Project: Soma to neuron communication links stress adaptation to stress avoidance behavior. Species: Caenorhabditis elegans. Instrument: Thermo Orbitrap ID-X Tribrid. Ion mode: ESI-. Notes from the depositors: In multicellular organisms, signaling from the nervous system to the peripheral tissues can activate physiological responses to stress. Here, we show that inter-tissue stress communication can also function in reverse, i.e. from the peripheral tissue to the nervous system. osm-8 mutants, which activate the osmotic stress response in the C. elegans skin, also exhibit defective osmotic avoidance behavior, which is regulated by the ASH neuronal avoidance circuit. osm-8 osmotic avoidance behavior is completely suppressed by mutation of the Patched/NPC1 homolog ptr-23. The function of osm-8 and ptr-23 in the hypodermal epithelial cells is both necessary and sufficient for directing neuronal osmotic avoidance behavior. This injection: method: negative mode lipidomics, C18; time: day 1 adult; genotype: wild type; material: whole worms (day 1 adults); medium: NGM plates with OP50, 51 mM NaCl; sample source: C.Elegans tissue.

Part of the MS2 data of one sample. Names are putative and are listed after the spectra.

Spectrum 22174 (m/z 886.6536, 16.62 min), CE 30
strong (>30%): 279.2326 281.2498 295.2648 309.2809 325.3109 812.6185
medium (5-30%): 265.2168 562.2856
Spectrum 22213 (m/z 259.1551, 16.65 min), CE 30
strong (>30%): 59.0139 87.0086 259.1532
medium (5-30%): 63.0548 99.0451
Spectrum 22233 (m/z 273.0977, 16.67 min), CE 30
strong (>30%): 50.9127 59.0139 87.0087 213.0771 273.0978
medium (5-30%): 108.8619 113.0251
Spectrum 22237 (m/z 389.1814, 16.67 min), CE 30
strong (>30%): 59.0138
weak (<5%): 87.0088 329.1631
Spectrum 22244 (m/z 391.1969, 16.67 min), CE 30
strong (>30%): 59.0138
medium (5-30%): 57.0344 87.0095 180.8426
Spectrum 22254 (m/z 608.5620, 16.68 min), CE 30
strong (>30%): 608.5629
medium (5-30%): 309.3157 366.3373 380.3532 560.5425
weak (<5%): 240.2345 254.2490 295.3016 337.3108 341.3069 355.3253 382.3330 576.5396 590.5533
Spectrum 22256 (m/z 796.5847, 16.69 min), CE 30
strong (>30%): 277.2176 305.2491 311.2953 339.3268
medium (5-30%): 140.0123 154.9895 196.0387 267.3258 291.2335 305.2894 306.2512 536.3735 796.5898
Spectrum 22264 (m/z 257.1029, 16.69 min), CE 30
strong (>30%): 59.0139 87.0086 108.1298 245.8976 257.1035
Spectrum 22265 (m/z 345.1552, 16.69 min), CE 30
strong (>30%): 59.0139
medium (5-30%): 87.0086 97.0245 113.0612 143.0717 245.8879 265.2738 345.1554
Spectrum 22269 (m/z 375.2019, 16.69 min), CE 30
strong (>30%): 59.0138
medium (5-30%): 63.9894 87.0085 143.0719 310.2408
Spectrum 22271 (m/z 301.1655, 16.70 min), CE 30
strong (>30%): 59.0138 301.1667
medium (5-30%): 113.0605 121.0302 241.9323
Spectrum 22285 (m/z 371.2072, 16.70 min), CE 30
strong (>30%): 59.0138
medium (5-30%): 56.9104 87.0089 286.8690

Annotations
22174 (886.6536): PC 39:2, C47H90NO8P, [M+CH3COO]-; phosphatidylcholine by its class-specific fragments.
22213 (259.1551): Assigned ions: 99.0451 C5H7O2-, 87.0086 C3H3O3-, 59.0139 C2H3O2-. The ion is C13H23O5-. Estimated probability 1.00.
22233 (273.0977): The ion is C12H17O7-.
22237 (389.1814): The ion is C18H29O9-. Estimated probability 0.97.
22244 (391.1969): The ion is C18H31O9-.
22254 (608.5620): Assigned ions: 560.5425 C37H70NO2-, 380.3532 C24H46NO2-, 366.3373 C23H44NO2-. The ion is C38H74NO4-. Estimated probability 1.00.
22256 (796.5847): phosphatidylethanolamine; PE 40:3; C45H84NO8P; [M-H]-. Sum composition; the individual chains are not resolved.
22264 (257.1029): Assigned ions: 87.0086 C3H3O3-, 59.0139 C2H3O2-. The ion is C12H17O6-. Estimated probability 0.97.
22265 (345.1552): Fragments: 143.0717 C7H11O3-, 113.0612 C6H9O2-, 87.0086 C3H3O3-, 59.0139 C2H3O2-. The ion is C16H25O8-. Estimated probability 0.97.
22269 (375.2019): The ion is C18H31O8-.
22271 (301.1655): Fragments: 121.0302 C7H5O2-, 113.0605 C6H9O2-, 59.0138 C2H3O2-. The ion is C15H25O6-. Estimated probability 0.94.
22285 (371.2072): Peaks explained: 87.0089 C3H3O3-, 59.0138 C2H3O2-. The ion is C19H31O7-. Estimated probability 0.95.
